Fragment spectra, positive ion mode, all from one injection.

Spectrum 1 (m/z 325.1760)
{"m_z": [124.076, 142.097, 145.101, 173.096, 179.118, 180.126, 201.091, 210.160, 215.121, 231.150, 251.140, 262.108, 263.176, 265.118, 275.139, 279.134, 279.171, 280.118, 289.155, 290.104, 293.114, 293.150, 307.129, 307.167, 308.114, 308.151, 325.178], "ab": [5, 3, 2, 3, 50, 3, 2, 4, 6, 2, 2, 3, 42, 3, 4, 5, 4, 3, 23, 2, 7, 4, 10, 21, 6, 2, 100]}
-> Composition C16H25N2O5+; not identified further. tR 213 s.
Peaks: m/z 124.076 C7H10NO+ | m/z 145.101 C11H13+ loss of C5H12N2O5 | m/z 173.096 C12H13O+ loss of C4H12N2O4 | m/z 179.118 C10H15N2O+ loss of C6H10O4 | m/z 201.091 C13H13O2+ loss of C3H12N2O3 | m/z 231.150 C14H19N2O+ loss of C2H6O4 | m/z 251.140 C13H19N2O3+ loss of C3H6O2 | m/z 262.108 C14H16NO4+ loss of C2H9NO | m/z 263.176 C15H23N2O2+ loss of CH2O3 | m/z 265.118 C13H17N2O4+ loss of C3H8O | m/z 275.139 C15H19N2O3+ loss of CH6O2 | m/z 279.134 C14H19N2O4+ loss of C2H6O | m/z 279.171 C15H23N2O3+ loss of CH2O2 | m/z 280.118 C14H18NO5+ loss of C2H7N | m/z 289.155 C16H21N2O3+ loss of 2 H2O | m/z 293.150 C15H21N2O4+ loss of CH4O | m/z 307.167 C16H23N2O4+ loss of H2O | m/z 325.178 C16H25N2O5+ precursor

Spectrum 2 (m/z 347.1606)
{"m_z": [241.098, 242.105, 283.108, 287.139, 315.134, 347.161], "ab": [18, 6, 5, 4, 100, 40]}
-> Composition C18H23N2O5+; not identified further. tR 228 s.
Peaks: m/z 241.098 C14H13N2O2+ loss of C4H10O3 | m/z 283.108 C16H15N2O3+ loss of C2H8O2 | m/z 287.139 C16H19N2O3+ loss of C2H4O2 | m/z 315.134 C17H19N2O4+ loss of CH4O | m/z 347.161 C18H23N2O5+ precursor

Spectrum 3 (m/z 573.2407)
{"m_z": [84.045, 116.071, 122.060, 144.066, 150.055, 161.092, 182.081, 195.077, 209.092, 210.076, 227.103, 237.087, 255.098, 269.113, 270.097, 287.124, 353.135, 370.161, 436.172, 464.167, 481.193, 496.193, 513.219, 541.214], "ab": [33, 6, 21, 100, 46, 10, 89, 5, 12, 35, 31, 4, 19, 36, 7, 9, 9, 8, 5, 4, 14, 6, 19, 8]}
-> Composition C24H37N4O12+; not identified further. Likely class: Carboxylic acids and derivatives. tR 236 s.
Peaks: m/z 84.045 C4H6NO+ | m/z 116.071 C5H10NO2+ | m/z 122.060 C7H8NO+ | m/z 144.066 C6H10NO3+ | m/z 150.055 C8H8NO2+ | m/z 161.092 C6H13N2O3+ | m/z 182.081 C9H12NO3+ | m/z 195.077 C9H11N2O3+ | m/z 209.092 C10H13N2O3+ | m/z 210.076 C10H12NO4+ | m/z 227.103 C10H15N2O4+ | m/z 237.087 C11H13N2O4+ | m/z 255.098 C11H15N2O5+ | m/z 269.113 C12H17N2O5+ | m/z 270.097 C12H16NO6+ | m/z 287.124 C12H19N2O6+ | m/z 353.135 C16H21N2O7+ | m/z 370.161 C16H24N3O7+ | m/z 436.172 C20H26N3O8+ loss of C4H11NO4 | m/z 464.167 C21H26N3O9+ loss of C3H11NO3 | m/z 481.193 C21H29N4O9+ loss of C3H8O3 | m/z 496.193 C22H30N3O10+ loss of C2H7NO2 | m/z 513.219 C22H33N4O10+ loss of C2H4O2 | m/z 541.214 C23H33N4O11+ loss of CH4O

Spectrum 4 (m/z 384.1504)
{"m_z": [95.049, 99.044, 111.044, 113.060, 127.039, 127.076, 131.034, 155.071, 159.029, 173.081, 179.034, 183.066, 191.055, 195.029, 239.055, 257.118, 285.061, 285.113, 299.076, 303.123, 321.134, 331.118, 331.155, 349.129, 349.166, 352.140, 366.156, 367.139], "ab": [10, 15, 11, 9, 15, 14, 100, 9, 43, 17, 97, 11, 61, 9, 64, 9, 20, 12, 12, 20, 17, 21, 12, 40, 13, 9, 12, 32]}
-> Likely formula C14H22O11 ([M+NH4]+, ion C14H26NO11+). tR 243 s.
Peaks: m/z 95.049 C6H7O+ | m/z 99.044 C5H7O2+ | m/z 111.044 C6H7O2+ | m/z 113.060 C6H9O2+ | m/z 127.039 C6H7O3+ | m/z 127.076 C7H11O2+ | m/z 131.034 C5H7O4+ | m/z 155.071 C8H11O3+ | m/z 159.029 C6H7O5+ | m/z 173.081 C8H13O4+ | m/z 179.034 C9H7O4+ | m/z 183.066 C9H11O4+ | m/z 191.055 C7H11O6+ loss of C7H15NO5 | m/z 195.029 C9H7O5+ loss of C5H19NO6 | m/z 239.055 C11H11O6+ loss of C3H15NO5 | m/z 285.061 C12H13O8+ loss of C2H13NO3 | m/z 299.076 C13H15O8+ loss of CH11NO3

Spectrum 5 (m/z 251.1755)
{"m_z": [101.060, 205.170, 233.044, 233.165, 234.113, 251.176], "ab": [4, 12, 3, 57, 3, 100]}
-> Likely formula C14H22N2O2 ([M+H]+, ion C14H23N2O2+). tR 244 s.
Peaks: m/z 101.060 C5H9O2+ loss of C9H14N2 | m/z 205.170 C13H21N2+ loss of CH2O2 | m/z 233.165 C14H21N2O+ loss of H2O | m/z 251.176 C14H23N2O2+ precursor

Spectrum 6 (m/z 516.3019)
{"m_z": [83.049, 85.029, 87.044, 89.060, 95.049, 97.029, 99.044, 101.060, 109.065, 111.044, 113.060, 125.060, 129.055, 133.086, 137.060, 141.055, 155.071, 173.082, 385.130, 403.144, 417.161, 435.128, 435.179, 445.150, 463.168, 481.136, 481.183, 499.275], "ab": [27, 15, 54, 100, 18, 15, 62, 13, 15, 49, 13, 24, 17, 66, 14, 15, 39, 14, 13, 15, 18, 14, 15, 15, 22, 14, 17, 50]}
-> Likely formula C22H42O12 ([M+NH4]+, ion C22H46NO12+). tR 245 s.
Peaks: m/z 83.049 C5H7O+ | m/z 85.029 C4H5O2+ | m/z 87.044 C4H7O2+ | m/z 89.060 C4H9O2+ | m/z 95.049 C6H7O+ | m/z 97.029 C5H5O2+ | m/z 99.044 C5H7O2+ | m/z 101.060 C5H9O2+ | m/z 109.065 C7H9O+ | m/z 111.044 C6H7O2+ | m/z 113.060 C6H9O2+ | m/z 125.060 C7H9O2+ | m/z 129.055 C6H9O3+ | m/z 133.086 C6H13O3+ | m/z 137.060 C8H9O2+ | m/z 141.055 C7H9O3+ | m/z 155.071 C8H11O3+ | m/z 173.082 C8H13O4+ | m/z 499.275 C22H43O12+ loss of NH3
Possible structures for C22H42O12 [M+NH4]+ (probability): 27% OCCOCCOCCOCCOC1COC2C(OCCOCCOCCOCCO)COC12 | 73% none of these

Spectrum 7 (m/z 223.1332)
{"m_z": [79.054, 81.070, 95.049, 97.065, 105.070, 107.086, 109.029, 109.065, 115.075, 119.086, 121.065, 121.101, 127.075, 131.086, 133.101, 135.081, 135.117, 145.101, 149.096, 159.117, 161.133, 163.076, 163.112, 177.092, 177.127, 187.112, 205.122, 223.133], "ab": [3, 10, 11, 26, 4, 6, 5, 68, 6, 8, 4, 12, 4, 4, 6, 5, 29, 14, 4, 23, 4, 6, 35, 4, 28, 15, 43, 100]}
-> Level 3: related to the [M+H]+ ion of Rupestonic acid, C=C(C(=O)O)C1CCC(C)C2CC(=O)C(C)=C2C1, with -C2H2 (-26.0157 Da). So [M+H]+ of C13H18O3. The scaffold is a hypothesis. tR 266 s.
Peaks: m/z 79.054 C6H7+ loss of C7H12O3 | m/z 81.070 C6H9+ loss of C7H10O3 | m/z 95.049 C6H7O+ loss of C7H12O2 | m/z 97.065 C6H9O+ loss of C7H10O2 | m/z 105.070 C8H9+ loss of C5H10O3 | m/z 107.086 C8H11+ loss of C5H8O3 | m/z 109.065 C7H9O+ loss of C6H10O2 | m/z 119.086 C9H11+ loss of C4H8O3 | m/z 121.065 C8H9O+ loss of C5H10O2 | m/z 121.101 C9H13+ loss of C4H6O3 | m/z 127.075 C7H11O2+ loss of C6H8O | m/z 131.086 C10H11+ loss of C3H8O3 | m/z 133.101 C10H13+ loss of C3H6O3 | m/z 135.081 C9H11O+ loss of C4H8O2 | m/z 135.117 C10H15+ loss of C3H4O3 | m/z 145.101 C11H13+ loss of C2H6O3 | m/z 149.096 C10H13O+ loss of C3H6O2 | m/z 159.117 C12H15+ loss of CH2O2 + H2O | m/z 161.133 C12H17+ loss of CH2O3 | m/z 163.076 C10H11O2+ loss of C3H8O | m/z 163.112 C11H15O+ loss of C2H4O2 | m/z 177.127 C12H17O+ loss of CH2O2 | m/z 187.112 C13H15O+ loss of 2 H2O | m/z 205.122 C13H17O2+ loss of H2O | m/z 223.133 C13H19O3+ precursor

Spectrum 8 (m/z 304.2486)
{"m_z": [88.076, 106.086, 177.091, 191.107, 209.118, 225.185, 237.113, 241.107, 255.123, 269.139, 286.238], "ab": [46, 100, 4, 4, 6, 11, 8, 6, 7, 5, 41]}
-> Likely formula C16H33NO4 ([M+H]+, ion C16H34NO4+). Likely class: Fatty Acyls. tR 391 s.
Peaks: m/z 88.076 C4H10NO+ | m/z 106.086 C4H12NO2+ loss of C12H22O2 | m/z 225.185 C14H25O2+ loss of C2H9NO2 | m/z 286.238 C16H32NO3+ loss of H2O
Possible structures for C16H33NO4 [M+H]+ (probability): 11% O=C(CCCCCCCCCCCO)N(CCO)CCO (in silico) | 3% O=C(CCCCCCCCCCCO)OCCNCCO (in silico) | 86% none of these

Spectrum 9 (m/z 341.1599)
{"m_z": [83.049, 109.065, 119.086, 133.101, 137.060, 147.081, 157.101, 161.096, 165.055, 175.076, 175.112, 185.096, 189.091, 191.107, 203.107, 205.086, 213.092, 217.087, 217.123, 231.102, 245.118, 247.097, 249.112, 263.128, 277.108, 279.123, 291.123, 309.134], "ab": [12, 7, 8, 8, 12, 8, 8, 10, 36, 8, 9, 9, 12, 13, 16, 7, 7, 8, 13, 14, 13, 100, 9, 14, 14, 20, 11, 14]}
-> Likely formula C17H24O7 ([M+H]+, ion C17H25O7+). tR 395 s.
Peaks: m/z 83.049 C5H7O+ | m/z 109.065 C7H9O+ | m/z 119.086 C9H11+ | m/z 133.101 C10H13+ | m/z 137.060 C8H9O2+ | m/z 147.081 C10H11O+ loss of C7H14O6 | m/z 157.101 C12H13+ loss of C5H12O7 | m/z 161.096 C11H13O+ loss of C6H12O6 | m/z 165.055 C9H9O3+ loss of C8H16O4 | m/z 175.076 C11H11O2+ loss of C6H14O5 | m/z 175.112 C12H15O+ loss of C5H10O6 | m/z 185.096 C13H13O+ loss of C4H12O6 | m/z 189.091 C12H13O2+ loss of C5H12O5 | m/z 191.107 C12H15O2+ loss of C5H10O5 | m/z 203.107 C13H15O2+ loss of C4H10O5 | m/z 205.086 C12H13O3+ loss of C5H12O4 | m/z 213.092 C14H13O2+ loss of C3H12O5 | m/z 217.123 C14H17O2+ loss of C3H8O5 | m/z 231.102 C14H15O3+ loss of C3H10O4 | m/z 245.118 C15H17O3+ loss of C2H8O4 | m/z 247.097 C14H15O4+ loss of C3H10O3 | m/z 249.112 C14H17O4+ loss of C3H8O3 | m/z 263.128 C15H19O4+ loss of C2H6O3 | m/z 277.108 C15H17O5+ loss of C2H8O2 | m/z 279.123 C15H19O5+ loss of C2H6O2 | m/z 291.123 C16H19O5+ loss of CH6O2 | m/z 309.134 C16H21O6+ loss of CH4O

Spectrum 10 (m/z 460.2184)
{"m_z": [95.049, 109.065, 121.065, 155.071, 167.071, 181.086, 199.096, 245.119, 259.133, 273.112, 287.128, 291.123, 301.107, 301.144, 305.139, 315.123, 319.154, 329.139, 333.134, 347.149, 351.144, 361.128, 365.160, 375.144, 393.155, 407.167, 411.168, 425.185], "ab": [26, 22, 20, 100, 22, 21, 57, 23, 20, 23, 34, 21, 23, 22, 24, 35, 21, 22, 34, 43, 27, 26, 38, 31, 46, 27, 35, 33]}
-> Composition C21H34NO10+; not identified further. tR 402 s.
Peaks: m/z 95.049 C6H7O+ | m/z 109.065 C7H9O+ | m/z 121.065 C8H9O+ | m/z 155.071 C8H11O3+ | m/z 167.071 C9H11O3+ | m/z 181.086 C10H13O3+ | m/z 199.096 C10H15O4+ | m/z 245.119 C18H15N+• | m/z 301.144 C18H21O4+ loss of C3H13NO6 | m/z 315.123 C18H19O5+ loss of C3H15NO5 | m/z 319.154 C18H23O5+ loss of C3H11NO5 | m/z 329.139 C19H21O5+ loss of C2H13NO5 | m/z 333.134 C18H21O6+ loss of C3H13NO4 | m/z 347.149 C19H23O6+ loss of C2H11NO4 | m/z 351.144 C18H23O7+ loss of C3H11NO3 | m/z 361.128 C19H21O7+ loss of C2H13NO3 | m/z 365.160 C19H25O7+ loss of C2H9NO3 | m/z 375.144 C20H23O7+ loss of CH11NO3 | m/z 393.155 C20H25O8+ loss of CH9NO2

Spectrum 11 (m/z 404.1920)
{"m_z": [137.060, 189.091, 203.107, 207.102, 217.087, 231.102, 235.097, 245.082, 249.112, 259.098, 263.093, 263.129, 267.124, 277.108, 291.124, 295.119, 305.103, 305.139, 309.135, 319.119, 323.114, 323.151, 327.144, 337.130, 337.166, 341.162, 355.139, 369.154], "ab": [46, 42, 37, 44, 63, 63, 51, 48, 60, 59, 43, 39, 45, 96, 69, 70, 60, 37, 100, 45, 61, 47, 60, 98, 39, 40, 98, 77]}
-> Likely formula C18H26O9 ([M+NH4]+, ion C18H30NO9+). tR 408 s.
Peaks: m/z 137.060 C8H9O2+ | m/z 189.091 C12H13O2+ | m/z 203.107 C13H15O2+ | m/z 207.102 C12H15O3+ loss of C6H15NO6 | m/z 217.087 C13H13O3+ loss of C5H17NO6 | m/z 259.098 C15H15O4+ loss of C3H15NO5 | m/z 263.129 C15H19O4+ loss of C3H11NO5 | m/z 305.103 C16H17O6+ loss of C2H13NO3 | m/z 305.139 C17H21O5+ loss of CH9NO4 | m/z 309.135 C16H21O6+ loss of C2H9NO3 | m/z 319.119 C17H19O6+ loss of CH11NO3 | m/z 323.114 C16H19O7+ loss of C2H11NO2 | m/z 327.144 C16H23O7+ loss of C2H7NO2 | m/z 337.130 C17H21O7+ loss of CH9NO2 | m/z 355.139 C17H23O8+ loss of CH7NO | m/z 369.154 C18H25O8+ loss of H2O + NH3

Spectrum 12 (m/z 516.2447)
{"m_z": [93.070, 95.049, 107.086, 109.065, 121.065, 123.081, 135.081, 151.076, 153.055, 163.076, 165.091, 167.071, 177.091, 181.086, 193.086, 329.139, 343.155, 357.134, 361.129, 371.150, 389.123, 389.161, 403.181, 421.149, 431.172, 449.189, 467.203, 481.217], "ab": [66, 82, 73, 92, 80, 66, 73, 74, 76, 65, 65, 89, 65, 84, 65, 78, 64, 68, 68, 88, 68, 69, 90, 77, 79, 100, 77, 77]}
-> Composition C24H38NO11+; not identified further. tR 417 s.
Peaks: m/z 93.070 C7H9+ | m/z 95.049 C6H7O+ | m/z 107.086 C8H11+ | m/z 109.065 C7H9O+ | m/z 121.065 C8H9O+ | m/z 123.081 C8H11O+ | m/z 135.081 C9H11O+ | m/z 151.076 C9H11O2+ | m/z 153.055 C8H9O3+ | m/z 163.076 C10H11O2+ | m/z 165.091 C10H13O2+ | m/z 167.071 C9H11O3+ | m/z 177.091 C11H13O2+ | m/z 181.086 C10H13O3+ | m/z 193.086 C11H13O3+ | m/z 371.150 C21H23O6+ loss of C3H15NO5 | m/z 389.161 C21H25O7+ loss of C3H13NO4 | m/z 421.149 C21H25O9+ loss of C3H13NO2 | m/z 431.172 C23H27O8+ loss of CH11NO3 | m/z 449.189 C19H31NO11+•

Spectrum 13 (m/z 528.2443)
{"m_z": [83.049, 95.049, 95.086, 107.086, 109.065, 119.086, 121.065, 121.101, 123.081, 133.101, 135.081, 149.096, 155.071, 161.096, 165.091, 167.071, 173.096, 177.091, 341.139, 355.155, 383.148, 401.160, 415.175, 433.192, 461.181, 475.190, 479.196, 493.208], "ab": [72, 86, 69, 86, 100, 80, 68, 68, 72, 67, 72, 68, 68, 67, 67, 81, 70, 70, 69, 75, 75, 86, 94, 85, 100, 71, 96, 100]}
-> Likely formula C25H34O11 ([M+NH4]+, ion C25H38NO11+). tR 441 s.
Peaks: m/z 83.049 C5H7O+ | m/z 95.049 C6H7O+ | m/z 95.086 C7H11+ | m/z 107.086 C8H11+ | m/z 109.065 C7H9O+ | m/z 119.086 C9H11+ | m/z 121.065 C8H9O+ | m/z 121.101 C9H13+ | m/z 123.081 C8H11O+ | m/z 133.101 C10H13+ | m/z 135.081 C9H11O+ | m/z 149.096 C10H13O+ | m/z 155.071 C8H11O3+ | m/z 161.096 C11H13O+ | m/z 165.091 C10H13O2+ | m/z 167.071 C9H11O3+ | m/z 173.096 C12H13O+ | m/z 177.091 C11H13O2+ | m/z 401.160 C22H25O7+ loss of C3H13NO4 | m/z 415.175 C23H27O7+ loss of C2H11NO4 | m/z 461.181 C24H29O9+ loss of CH9NO2 | m/z 493.208 C25H33O10+ loss of H2O + NH3

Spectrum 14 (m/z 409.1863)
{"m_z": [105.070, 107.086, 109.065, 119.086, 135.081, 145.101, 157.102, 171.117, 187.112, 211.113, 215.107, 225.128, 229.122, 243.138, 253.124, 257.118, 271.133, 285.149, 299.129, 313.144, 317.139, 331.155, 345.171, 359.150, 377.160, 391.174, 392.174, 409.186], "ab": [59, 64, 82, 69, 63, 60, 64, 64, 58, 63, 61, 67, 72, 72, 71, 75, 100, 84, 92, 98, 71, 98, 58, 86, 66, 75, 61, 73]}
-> Composition C21H29O8+; not identified further. tR 442 s.
Peaks: m/z 105.070 C8H9+ | m/z 107.086 C8H11+ | m/z 109.065 C7H9O+ | m/z 119.086 C9H11+ | m/z 135.081 C9H11O+ | m/z 145.101 C11H13+ | m/z 157.102 C12H13+ | m/z 171.117 C13H15+ | m/z 187.112 C13H15O+ | m/z 211.113 C15H15O+ loss of C6H14O7 | m/z 215.107 C14H15O2+ loss of C7H14O6 | m/z 225.128 C16H17O+ loss of C5H12O7 | m/z 229.122 C15H17O2+ loss of C6H12O6 | m/z 243.138 C16H19O2+ loss of C5H10O6 | m/z 257.118 C16H17O3+ loss of C5H12O5 | m/z 271.133 C17H19O3+ loss of C4H10O5 | m/z 285.149 C18H21O3+ loss of C3H8O5 | m/z 299.129 C18H19O4+ loss of C3H10O4 | m/z 313.144 C19H21O4+ loss of C2H8O4 | m/z 317.139 C18H21O5+ loss of C3H8O3 | m/z 331.155 C19H23O5+ loss of C2H6O3 | m/z 345.171 C20H25O5+ loss of CH2O2 + H2O | m/z 359.150 C20H23O6+ loss of CH6O2 | m/z 377.160 C20H25O7+ loss of CH4O | m/z 409.186 C21H29O8+ precursor

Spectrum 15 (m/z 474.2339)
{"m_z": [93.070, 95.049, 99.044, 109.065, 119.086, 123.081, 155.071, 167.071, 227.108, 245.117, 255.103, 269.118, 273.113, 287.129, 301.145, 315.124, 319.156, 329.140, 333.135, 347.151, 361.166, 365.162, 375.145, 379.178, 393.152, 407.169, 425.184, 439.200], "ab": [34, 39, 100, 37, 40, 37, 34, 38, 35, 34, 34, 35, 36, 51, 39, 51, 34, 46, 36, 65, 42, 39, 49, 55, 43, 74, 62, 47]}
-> Likely formula C22H32O10 ([M+NH4]+, ion C22H36NO10+). tR 483 s.
Peaks: m/z 93.070 C7H9+ | m/z 95.049 C6H7O+ | m/z 99.044 C5H7O2+ | m/z 109.065 C7H9O+ | m/z 119.086 C9H11+ | m/z 123.081 C8H11O+ | m/z 155.071 C8H11O3+ | m/z 167.071 C9H11O3+ | m/z 245.117 C15H17O3+ | m/z 255.103 C16H15O3+ | m/z 375.145 C20H23O7+ loss of C2H13NO3 | m/z 407.169 C21H27O8+ loss of CH9NO2

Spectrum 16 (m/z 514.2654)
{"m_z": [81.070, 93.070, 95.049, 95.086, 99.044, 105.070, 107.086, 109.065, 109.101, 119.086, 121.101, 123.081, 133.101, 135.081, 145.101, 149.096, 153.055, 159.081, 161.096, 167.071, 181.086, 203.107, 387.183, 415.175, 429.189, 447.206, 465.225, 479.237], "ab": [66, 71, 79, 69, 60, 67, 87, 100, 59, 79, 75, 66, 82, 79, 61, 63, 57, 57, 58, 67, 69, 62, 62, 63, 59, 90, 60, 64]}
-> Likely formula C25H36O10 ([M+NH4]+, ion C25H40NO10+). tR 508 s.
Peaks: m/z 81.070 C6H9+ | m/z 93.070 C7H9+ | m/z 95.049 C6H7O+ | m/z 95.086 C7H11+ | m/z 99.044 C5H7O2+ | m/z 105.070 C8H9+ | m/z 107.086 C8H11+ | m/z 109.065 C7H9O+ | m/z 109.101 C8H13+ | m/z 119.086 C9H11+ | m/z 121.101 C9H13+ | m/z 123.081 C8H11O+ | m/z 133.101 C10H13+ | m/z 135.081 C9H11O+ | m/z 145.101 C11H13+ | m/z 149.096 C10H13O+ | m/z 153.055 C8H9O3+ | m/z 159.081 C11H11O+ | m/z 161.096 C11H13O+ | m/z 167.071 C9H11O3+ | m/z 181.086 C10H13O3+ | m/z 203.107 C13H15O2+ | m/z 415.175 C23H27O7+ loss of C2H13NO3

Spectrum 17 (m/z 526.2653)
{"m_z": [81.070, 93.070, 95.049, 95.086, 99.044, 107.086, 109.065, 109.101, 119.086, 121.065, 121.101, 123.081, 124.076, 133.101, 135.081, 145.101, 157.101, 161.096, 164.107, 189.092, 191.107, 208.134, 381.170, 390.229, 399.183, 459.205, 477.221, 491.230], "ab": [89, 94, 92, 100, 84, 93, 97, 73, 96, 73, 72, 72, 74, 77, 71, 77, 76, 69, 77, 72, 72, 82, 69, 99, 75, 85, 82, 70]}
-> Composition C26H40NO10+; not identified further. tR 509 s.
Peaks: m/z 81.070 C6H9+ | m/z 93.070 C7H9+ | m/z 95.049 C6H7O+ | m/z 95.086 C7H11+ | m/z 99.044 C5H7O2+ | m/z 107.086 C8H11+ | m/z 109.065 C7H9O+ | m/z 109.101 C8H13+ | m/z 119.086 C9H11+ | m/z 121.065 C8H9O+ | m/z 121.101 C9H13+ | m/z 123.081 C8H11O+ | m/z 133.101 C10H13+ | m/z 135.081 C9H11O+ | m/z 145.101 C11H13+ | m/z 157.101 C12H13+ | m/z 161.096 C11H13O+ | m/z 164.107 C10H14NO+ | m/z 189.092 C12H13O2+ | m/z 191.107 C12H15O2+ | m/z 208.134 C12H18NO2+ | m/z 381.170 C23H25O5+ loss of C3H15NO5 | m/z 390.229 C22H32NO5+ loss of C4H8O5

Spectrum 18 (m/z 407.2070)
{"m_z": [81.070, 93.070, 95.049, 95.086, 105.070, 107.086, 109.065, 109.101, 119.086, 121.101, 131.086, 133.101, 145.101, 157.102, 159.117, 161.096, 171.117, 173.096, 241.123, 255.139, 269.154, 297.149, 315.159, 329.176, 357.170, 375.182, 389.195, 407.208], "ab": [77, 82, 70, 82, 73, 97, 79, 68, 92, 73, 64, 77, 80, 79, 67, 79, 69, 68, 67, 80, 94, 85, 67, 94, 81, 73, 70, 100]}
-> Composition C22H31O7+; not identified further. tR 533 s.
Peaks: m/z 81.070 C6H9+ | m/z 93.070 C7H9+ | m/z 95.049 C6H7O+ | m/z 95.086 C7H11+ | m/z 105.070 C8H9+ | m/z 107.086 C8H11+ | m/z 109.065 C7H9O+ | m/z 109.101 C8H13+ | m/z 119.086 C9H11+ | m/z 121.101 C9H13+ | m/z 131.086 C10H11+ | m/z 133.101 C10H13+ | m/z 145.101 C11H13+ | m/z 157.102 C12H13+ | m/z 159.117 C12H15+ | m/z 161.096 C11H13O+ | m/z 171.117 C13H15+ | m/z 173.096 C12H13O+ | m/z 241.123 C16H17O2+ loss of C6H14O5 | m/z 255.139 C17H19O2+ loss of C5H12O5 | m/z 269.154 C18H21O2+ loss of C4H10O5 | m/z 297.149 C19H21O3+ loss of C3H10O4 | m/z 315.159 C19H23O4+ loss of C3H8O3 | m/z 329.176 C20H25O4+ loss of C2H6O3 | m/z 357.170 C21H25O5+ loss of CH6O2 | m/z 407.208 C22H31O7+ precursor

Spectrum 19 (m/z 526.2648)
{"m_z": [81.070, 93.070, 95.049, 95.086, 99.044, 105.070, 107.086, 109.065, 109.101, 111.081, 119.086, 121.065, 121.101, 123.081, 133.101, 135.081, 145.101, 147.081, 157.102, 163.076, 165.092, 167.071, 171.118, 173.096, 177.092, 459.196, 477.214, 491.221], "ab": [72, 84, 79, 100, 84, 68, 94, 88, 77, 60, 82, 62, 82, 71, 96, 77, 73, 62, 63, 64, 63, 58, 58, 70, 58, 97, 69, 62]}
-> Likely formula C26H36O10 ([M+NH4]+, ion C26H40NO10+). tR 545 s.
Peaks: m/z 81.070 C6H9+ | m/z 93.070 C7H9+ | m/z 95.049 C6H7O+ | m/z 95.086 C7H11+ | m/z 99.044 C5H7O2+ | m/z 105.070 C8H9+ | m/z 107.086 C8H11+ | m/z 109.065 C7H9O+ | m/z 109.101 C8H13+ | m/z 111.081 C7H11O+ | m/z 119.086 C9H11+ | m/z 121.065 C8H9O+ | m/z 121.101 C9H13+ | m/z 123.081 C8H11O+ | m/z 133.101 C10H13+ | m/z 135.081 C9H11O+ | m/z 145.101 C11H13+ | m/z 147.081 C10H11O+ | m/z 157.102 C12H13+ | m/z 163.076 C10H11O2+ | m/z 165.092 C10H13O2+ | m/z 167.071 C9H11O3+ | m/z 171.118 C13H15+ | m/z 173.096 C12H13O+ | m/z 177.092 C11H13O2+ | m/z 477.214 C25H33O9+ loss of CH7NO

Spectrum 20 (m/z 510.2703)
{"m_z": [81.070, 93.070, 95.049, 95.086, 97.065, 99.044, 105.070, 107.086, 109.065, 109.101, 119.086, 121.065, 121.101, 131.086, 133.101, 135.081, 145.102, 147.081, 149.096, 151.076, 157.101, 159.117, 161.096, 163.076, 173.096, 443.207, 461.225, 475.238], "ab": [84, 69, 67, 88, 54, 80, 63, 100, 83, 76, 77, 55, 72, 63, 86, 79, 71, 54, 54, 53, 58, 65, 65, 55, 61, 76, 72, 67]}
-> Likely formula C26H36O9 ([M+NH4]+, ion C26H40NO9+). tR 550 s.
Peaks: m/z 81.070 C6H9+ | m/z 93.070 C7H9+ | m/z 95.049 C6H7O+ | m/z 95.086 C7H11+ | m/z 97.065 C6H9O+ | m/z 99.044 C5H7O2+ | m/z 105.070 C8H9+ | m/z 107.086 C8H11+ | m/z 109.065 C7H9O+ | m/z 109.101 C8H13+ | m/z 119.086 C9H11+ | m/z 121.065 C8H9O+ | m/z 121.101 C9H13+ | m/z 131.086 C10H11+ | m/z 133.101 C10H13+ | m/z 135.081 C9H11O+ | m/z 145.102 C11H13+ | m/z 147.081 C10H11O+ | m/z 149.096 C10H13O+ | m/z 151.076 C9H11O2+ | m/z 157.101 C12H13+ | m/z 159.117 C12H15+ | m/z 161.096 C11H13O+ | m/z 163.076 C10H11O2+ | m/z 173.096 C12H13O+ | m/z 443.207 C25H31O7+ loss of CH9NO2

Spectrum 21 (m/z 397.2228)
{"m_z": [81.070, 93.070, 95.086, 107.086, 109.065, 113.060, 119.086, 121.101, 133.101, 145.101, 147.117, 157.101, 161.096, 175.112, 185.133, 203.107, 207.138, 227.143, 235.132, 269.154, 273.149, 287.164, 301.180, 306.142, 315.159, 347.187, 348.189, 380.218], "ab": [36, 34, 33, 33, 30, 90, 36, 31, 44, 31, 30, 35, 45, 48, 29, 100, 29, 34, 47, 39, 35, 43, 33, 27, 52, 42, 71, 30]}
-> Composition C21H33O7+; not identified further. Another ion of the same compound would help confirm this. tR 564 s.
Peaks: m/z 81.070 C6H9+ | m/z 93.070 C7H9+ | m/z 95.086 C7H11+ | m/z 107.086 C8H11+ | m/z 109.065 C7H9O+ | m/z 113.060 C6H9O2+ | m/z 119.086 C9H11+ | m/z 121.101 C9H13+ | m/z 133.101 C10H13+ | m/z 145.101 C11H13+ | m/z 147.117 C11H15+ | m/z 157.101 C12H13+ | m/z 161.096 C11H13O+ | m/z 175.112 C12H15O+ | m/z 185.133 C14H17+ | m/z 203.107 C13H15O2+ loss of C8H18O5 | m/z 207.138 C13H19O2+ loss of C8H14O5 | m/z 235.132 C14H19O3+ loss of C7H14O4 | m/z 269.154 C18H21O2+ loss of C3H12O5 | m/z 287.164 C18H23O3+ loss of C3H10O4 | m/z 301.180 C19H25O3+ loss of C2H8O4 | m/z 315.159 C19H23O4+ loss of C2H10O3 | m/z 347.187 C20H27O5+ loss of CH6O2

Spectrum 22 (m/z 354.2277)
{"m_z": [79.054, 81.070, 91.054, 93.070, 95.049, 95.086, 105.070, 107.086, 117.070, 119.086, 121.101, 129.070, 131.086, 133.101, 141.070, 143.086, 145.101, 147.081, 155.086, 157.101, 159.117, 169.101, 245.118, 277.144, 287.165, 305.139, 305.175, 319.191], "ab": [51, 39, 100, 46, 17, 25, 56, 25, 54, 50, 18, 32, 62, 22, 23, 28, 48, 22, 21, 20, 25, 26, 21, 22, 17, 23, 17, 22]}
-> Level 3: related to the [M+NH4]+ ion of 2(3H)-Furanone, 5-[4-[1-(acetyloxy)-4-oxo-5-[(2Z)-2-penten-1-yl]-2-cyclopenten-1-yl]butyl]dihydro-, CCC=CCC1C(=O)C=CC1(CCCCC1CCC(=O)O1)OC(C)=O, with -C (-12.0000 Da). That gives C19H28O5 ([M+NH4]+). The scaffold is a hypothesis. tR 567 s.
Peaks: m/z 79.054 C6H7+ | m/z 81.070 C6H9+ | m/z 91.054 C7H7+ | m/z 93.070 C7H9+ | m/z 95.049 C6H7O+ | m/z 95.086 C7H11+ | m/z 105.070 C8H9+ | m/z 107.086 C8H11+ | m/z 117.070 C9H9+ | m/z 119.086 C9H11+ | m/z 121.101 C9H13+ | m/z 129.070 C10H9+ | m/z 131.086 C10H11+ | m/z 133.101 C10H13+ | m/z 141.070 C11H9+ | m/z 143.086 C11H11+ | m/z 145.101 C11H13+ | m/z 147.081 C10H11O+ | m/z 155.086 C12H11+ loss of C7H21NO5 | m/z 157.101 C12H13+ loss of C7H19NO5 | m/z 159.117 C12H15+ loss of C7H17NO5 | m/z 169.101 C13H13+ loss of C6H19NO5

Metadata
Source given for the study: environmental samples
Mass spectrometer: Q Exactive
Study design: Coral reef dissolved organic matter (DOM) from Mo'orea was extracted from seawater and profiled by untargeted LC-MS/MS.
Method: Q Exactive LC-MS/MS, PPL extract
Material: seawater DOM (PPL extract)
Setting: coral reef, Mo'orea
Data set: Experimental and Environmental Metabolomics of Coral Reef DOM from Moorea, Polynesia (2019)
